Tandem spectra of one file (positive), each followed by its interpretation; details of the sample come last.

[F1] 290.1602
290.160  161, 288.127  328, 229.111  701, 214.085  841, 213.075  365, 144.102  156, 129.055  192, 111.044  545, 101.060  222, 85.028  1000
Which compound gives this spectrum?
CAR 6:1;O2, C13H23NO6, [M+H]+; acylcarnitine by its class-specific fragments. RT = 37 s

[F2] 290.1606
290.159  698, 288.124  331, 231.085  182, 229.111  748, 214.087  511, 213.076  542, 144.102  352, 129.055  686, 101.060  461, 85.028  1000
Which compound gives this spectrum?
Fragments are those of a acylcarnitine. Mass fits CAR 6:1;O2, C13H23NO6, as [M+H]+. RT = 39 s

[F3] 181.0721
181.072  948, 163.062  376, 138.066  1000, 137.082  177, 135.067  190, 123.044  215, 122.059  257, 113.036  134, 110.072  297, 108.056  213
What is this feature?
Neutral formula C7H8N4O2 ([M+H]+); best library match Theobromine, SMILES Cn1cnc2c1c(=O)[nH]c(=O)n2C. Class: Imidazopyrimidines. RT = 41 s

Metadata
Species: Homo sapiens
Acquired on: maXis
Sample metadata: treatment: before probiotic supplement; clinical group: pregnant; material: urine; method: C18 RP-UHPLC, positive, Bruker maXis Impact
Study: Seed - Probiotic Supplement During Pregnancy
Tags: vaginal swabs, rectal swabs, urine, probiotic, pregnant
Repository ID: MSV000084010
